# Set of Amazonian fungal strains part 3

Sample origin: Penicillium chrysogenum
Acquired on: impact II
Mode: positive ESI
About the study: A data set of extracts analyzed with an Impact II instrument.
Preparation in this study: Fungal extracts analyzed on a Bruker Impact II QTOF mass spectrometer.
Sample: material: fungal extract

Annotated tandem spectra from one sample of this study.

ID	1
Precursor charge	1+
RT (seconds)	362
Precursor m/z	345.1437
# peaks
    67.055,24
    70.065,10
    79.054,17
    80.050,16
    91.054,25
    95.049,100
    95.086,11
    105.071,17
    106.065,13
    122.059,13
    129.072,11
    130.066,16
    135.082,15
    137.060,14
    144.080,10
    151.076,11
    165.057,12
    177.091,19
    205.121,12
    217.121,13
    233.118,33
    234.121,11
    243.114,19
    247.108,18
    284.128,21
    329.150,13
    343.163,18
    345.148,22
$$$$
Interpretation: The ion is C18H21N2O5+. Another ion of the same compound would help confirm this. Confidence 0.91.

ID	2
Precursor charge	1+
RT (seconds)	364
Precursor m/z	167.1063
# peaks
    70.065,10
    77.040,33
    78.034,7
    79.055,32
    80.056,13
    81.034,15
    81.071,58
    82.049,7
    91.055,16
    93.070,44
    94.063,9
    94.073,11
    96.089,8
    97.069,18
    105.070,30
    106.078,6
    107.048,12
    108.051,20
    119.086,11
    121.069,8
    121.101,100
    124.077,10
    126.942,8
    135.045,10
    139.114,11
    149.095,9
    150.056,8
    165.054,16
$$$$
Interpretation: The ion is C10H15O2+. Confidence 1.00.
Chance of each structure for C10H14O2 [M+H]+: Dolichodial, C=C(C=O)C1CCC(C)C1C=O: 0.10 | 6-Pentyl-2H-pyran-2-one, CCCCCc1cccc(=O)o1: 0.09 | myrtenic acid, CC1(C)C2CC=C(C(=O)O)C1C2: 0.05 | something else: 0.76

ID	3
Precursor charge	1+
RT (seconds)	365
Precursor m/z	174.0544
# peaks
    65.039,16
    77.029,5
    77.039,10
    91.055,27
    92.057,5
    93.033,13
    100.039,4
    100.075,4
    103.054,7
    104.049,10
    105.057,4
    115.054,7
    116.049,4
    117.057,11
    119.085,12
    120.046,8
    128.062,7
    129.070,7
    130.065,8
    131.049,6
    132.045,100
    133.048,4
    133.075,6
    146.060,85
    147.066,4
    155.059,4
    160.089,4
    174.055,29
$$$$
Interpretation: The ion is C10H8NO2+. Confidence 0.98.

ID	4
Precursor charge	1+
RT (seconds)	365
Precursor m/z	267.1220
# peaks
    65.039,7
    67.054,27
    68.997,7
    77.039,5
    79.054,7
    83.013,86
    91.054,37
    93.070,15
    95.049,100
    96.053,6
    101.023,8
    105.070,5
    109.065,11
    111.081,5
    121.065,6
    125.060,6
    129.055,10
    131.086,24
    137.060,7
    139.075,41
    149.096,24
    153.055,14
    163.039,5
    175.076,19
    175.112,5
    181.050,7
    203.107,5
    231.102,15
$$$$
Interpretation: Main product ions: 95.049 C6H7O+, 83.013 C4H3O2+. Likely formula C14H18O5 ([M+H]+, ion C14H19O5+). Confidence 0.96.
Chance of each structure for C14H18O5 [M+H]+: 5-hydroxyvertinolide, CC=CC=CC(=O)CC(O)C1(C)OC(=O)C(C)=C1O: 0.11 | something else: 0.89

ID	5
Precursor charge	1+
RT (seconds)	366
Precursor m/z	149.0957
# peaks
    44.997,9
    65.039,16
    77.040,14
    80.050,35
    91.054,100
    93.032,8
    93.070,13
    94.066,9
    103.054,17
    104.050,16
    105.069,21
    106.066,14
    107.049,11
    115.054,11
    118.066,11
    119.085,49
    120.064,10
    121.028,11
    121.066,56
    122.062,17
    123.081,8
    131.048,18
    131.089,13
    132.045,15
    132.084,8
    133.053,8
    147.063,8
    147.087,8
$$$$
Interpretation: Peaks explained: 121.066 C8H9O+, 91.054 C7H7+. The ion is C10H13O+. Confidence 1.00.
Chance of each structure for C10H12O [M+H]+: Mesitaldehyde, Cc1cc(C)c(C=O)c(C)c1: 0.10 | Anethole, CC=Cc1ccc(OC)cc1: 0.04 | something else: 0.86

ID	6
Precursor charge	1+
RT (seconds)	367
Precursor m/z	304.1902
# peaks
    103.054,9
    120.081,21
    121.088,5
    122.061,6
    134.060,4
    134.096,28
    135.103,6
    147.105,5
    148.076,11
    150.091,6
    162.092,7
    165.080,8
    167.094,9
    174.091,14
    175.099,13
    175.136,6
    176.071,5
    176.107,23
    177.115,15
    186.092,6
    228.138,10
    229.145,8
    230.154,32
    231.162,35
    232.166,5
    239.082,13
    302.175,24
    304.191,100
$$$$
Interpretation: The ion is C18H26NO3+. Confidence 0.97.

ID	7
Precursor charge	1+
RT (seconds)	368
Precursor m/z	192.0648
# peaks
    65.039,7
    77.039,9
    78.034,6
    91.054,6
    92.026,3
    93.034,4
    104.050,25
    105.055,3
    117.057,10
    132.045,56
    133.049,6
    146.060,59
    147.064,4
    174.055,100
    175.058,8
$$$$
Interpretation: Fragment formulas: 174.055 C10H8NO2+, 146.060 C9H8NO+, 132.045 C8H6NO+. Level 3: related to the [M+H]+ ion of Procodazole, O=C(O)CCc1nc2ccccc2[nH]1, with +O -HN (+0.9840 Da). Formula C10H9NO3, [M+H]+. Most simply NH replaced by O (such as amide to acid), position undetermined. Treat the relationship as a lead only.

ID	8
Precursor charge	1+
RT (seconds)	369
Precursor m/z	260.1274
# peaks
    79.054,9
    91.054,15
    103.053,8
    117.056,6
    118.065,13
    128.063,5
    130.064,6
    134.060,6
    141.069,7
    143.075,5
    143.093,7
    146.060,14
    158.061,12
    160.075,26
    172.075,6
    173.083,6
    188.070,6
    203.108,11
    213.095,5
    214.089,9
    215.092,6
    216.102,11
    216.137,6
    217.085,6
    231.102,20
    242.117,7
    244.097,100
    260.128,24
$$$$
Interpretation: The ion is C15H18NO3+. Confidence 0.99.

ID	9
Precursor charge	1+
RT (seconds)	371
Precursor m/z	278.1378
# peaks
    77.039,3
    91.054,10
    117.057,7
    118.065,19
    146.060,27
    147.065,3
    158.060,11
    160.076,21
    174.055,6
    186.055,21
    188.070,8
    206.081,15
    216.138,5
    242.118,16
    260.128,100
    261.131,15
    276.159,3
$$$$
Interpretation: Likely formula C15H19NO4 ([M+H]+, ion C15H20NO4+). Confidence 0.93.

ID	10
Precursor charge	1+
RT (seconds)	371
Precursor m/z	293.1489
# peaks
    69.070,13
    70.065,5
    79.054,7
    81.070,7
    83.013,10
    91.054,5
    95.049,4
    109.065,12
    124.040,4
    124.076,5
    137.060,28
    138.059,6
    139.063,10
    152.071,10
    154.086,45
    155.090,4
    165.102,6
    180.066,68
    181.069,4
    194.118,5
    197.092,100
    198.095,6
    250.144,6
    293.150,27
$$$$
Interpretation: Level 4: C15H20N2O4 | [M+H]+.

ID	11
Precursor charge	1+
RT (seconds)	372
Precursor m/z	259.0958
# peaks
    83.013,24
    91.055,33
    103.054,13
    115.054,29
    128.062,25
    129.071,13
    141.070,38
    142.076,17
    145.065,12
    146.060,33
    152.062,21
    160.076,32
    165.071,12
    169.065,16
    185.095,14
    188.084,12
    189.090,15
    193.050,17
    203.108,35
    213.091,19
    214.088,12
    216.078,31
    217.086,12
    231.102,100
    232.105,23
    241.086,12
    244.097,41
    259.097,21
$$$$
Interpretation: The ion is C15H15O4+. Confidence 0.99.

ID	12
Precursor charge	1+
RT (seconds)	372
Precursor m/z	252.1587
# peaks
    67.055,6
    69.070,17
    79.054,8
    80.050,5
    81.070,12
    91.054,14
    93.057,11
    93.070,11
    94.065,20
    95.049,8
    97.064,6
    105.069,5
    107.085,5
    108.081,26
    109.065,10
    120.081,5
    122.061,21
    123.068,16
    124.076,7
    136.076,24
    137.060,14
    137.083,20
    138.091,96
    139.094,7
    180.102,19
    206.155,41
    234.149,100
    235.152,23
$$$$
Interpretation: Assigned ions: 234.149 C14H20NO2+, 206.155 C13H20NO+, 138.091 C8H12NO+, 136.076 C8H10NO+, 122.061 C7H8NO+, 108.081 C7H10N+. Likely formula C14H21NO3 ([M+H]+, ion C14H22NO3+). Confidence 0.94.

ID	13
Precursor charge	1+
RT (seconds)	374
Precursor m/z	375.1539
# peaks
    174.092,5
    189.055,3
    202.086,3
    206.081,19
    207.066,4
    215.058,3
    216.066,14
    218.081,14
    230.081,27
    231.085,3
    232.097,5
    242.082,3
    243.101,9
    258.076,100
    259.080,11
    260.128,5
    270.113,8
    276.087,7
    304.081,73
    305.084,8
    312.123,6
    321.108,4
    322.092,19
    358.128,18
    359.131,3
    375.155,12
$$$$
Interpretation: Peaks explained: 304.081 C15H14NO6+, 258.076 C14H12NO4+, 230.081 C13H12NO3+. Likely formula C19H22N2O6 ([M+H]+, ion C19H23N2O6+). Confidence 0.95.

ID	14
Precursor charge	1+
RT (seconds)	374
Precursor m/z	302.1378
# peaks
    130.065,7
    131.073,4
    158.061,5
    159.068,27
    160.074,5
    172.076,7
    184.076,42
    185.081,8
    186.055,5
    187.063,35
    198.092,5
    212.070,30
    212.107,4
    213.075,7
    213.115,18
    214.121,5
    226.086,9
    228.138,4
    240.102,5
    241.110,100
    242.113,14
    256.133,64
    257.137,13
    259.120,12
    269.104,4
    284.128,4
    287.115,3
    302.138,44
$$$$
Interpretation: C17H20NO4+ fits the precursor and fragments; [M+H]+ of C17H19NO4. Structure not assigned.

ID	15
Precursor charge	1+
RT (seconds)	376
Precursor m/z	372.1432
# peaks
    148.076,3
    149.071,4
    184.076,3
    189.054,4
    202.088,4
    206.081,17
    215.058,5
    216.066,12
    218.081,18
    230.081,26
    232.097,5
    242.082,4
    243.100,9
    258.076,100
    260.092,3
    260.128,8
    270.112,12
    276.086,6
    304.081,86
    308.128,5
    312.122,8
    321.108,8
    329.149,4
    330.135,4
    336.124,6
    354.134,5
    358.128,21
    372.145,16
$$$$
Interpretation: Likely formula C20H21NO6 ([M+H]+, ion C20H22NO6+). Confidence 0.92.

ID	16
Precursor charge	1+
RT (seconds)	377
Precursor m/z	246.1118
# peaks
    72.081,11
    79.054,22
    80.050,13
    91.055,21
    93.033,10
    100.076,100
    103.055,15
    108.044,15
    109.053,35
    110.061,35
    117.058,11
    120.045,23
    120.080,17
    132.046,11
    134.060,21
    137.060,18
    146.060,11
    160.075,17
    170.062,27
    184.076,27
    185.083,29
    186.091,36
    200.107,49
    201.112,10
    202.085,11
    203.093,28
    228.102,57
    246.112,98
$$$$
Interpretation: The ion is C14H16NO3+. Confidence 1.00.

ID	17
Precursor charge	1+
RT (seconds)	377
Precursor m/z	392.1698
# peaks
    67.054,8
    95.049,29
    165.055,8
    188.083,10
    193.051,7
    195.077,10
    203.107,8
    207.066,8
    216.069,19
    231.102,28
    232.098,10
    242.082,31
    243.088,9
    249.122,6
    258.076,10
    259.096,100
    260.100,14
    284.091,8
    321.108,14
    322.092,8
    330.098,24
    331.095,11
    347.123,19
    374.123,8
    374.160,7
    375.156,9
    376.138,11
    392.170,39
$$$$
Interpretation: The ion is C20H26NO7+. Confidence 0.98.

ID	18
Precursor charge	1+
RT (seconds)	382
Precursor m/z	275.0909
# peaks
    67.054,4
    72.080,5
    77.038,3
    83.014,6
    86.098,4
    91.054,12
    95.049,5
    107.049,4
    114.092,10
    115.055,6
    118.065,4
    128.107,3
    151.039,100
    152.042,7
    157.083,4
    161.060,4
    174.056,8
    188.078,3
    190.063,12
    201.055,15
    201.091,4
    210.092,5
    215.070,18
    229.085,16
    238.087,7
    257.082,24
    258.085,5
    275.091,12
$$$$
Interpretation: Main product ions: 257.082 C15H13O4+, 229.085 C14H13O3+, 215.070 C13H11O3+, 201.055 C12H9O3+, 151.039 C8H7O3+, 91.054 C7H7+. Likely formula C15H14O5 ([M+H]+, ion C15H15O5+). Confidence 0.79.

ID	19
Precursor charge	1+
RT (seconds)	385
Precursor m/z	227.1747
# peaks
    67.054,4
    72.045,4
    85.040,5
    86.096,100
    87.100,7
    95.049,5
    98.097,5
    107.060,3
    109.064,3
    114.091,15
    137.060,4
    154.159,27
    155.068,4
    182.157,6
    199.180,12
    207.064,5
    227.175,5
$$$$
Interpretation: Likely formula C12H22N2O2 ([M+H]+, ion C12H23N2O2+). Class: Carboxylic acids and derivatives. Confidence 0.95.
Chance of each structure for C12H22N2O2 [M+H]+: Cyclo(L-leucyl-leucyl), CC(C)CC1NC(=O)C(CC(C)C)NC1=O: 0.51 | Cyclo-(Leu-Ile), CCC(C)C1N=C(O)C(CC(C)C)N=C1O: 0.04 | something else: 0.45

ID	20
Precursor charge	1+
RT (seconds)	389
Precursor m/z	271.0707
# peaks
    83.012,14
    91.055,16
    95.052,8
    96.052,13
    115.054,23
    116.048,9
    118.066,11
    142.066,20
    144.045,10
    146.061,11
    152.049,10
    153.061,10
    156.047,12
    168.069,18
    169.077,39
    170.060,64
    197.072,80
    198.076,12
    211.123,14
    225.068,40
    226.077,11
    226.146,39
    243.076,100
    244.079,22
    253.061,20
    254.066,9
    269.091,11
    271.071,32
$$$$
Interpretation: Assigned ions: 243.076 C13H11N2O3+, 197.072 C12H9N2O+, 170.060 C11H8NO+, 169.077 C11H9N2+. The ion is C14H11N2O4+. Confidence 0.95.

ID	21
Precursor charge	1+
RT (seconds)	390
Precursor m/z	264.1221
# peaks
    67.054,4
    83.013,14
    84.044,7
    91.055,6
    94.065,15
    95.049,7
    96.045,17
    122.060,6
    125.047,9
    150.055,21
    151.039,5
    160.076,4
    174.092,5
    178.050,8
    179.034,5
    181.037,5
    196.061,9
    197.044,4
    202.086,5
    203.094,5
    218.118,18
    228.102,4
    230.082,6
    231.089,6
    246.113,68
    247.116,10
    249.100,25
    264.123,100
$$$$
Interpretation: Peaks explained: 246.113 C14H16NO3+, 218.118 C13H16NO2+, 150.055 C8H8NO2+, 96.045 C5H6NO+. Likely formula C14H17NO4 ([M+H]+, ion C14H18NO4+). Confidence 0.92.

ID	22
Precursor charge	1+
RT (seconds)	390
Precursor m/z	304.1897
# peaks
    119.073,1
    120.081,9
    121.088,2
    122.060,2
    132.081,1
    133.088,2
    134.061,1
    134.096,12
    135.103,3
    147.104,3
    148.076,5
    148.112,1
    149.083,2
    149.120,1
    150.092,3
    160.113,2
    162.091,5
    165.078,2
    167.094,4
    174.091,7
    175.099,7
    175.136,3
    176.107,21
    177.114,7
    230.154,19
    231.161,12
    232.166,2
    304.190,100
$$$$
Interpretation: Assigned ions: 230.154 C15H20NO+, 176.107 C11H14NO+, 134.096 C9H12N+. The ion is C18H26NO3+. Confidence 0.97.
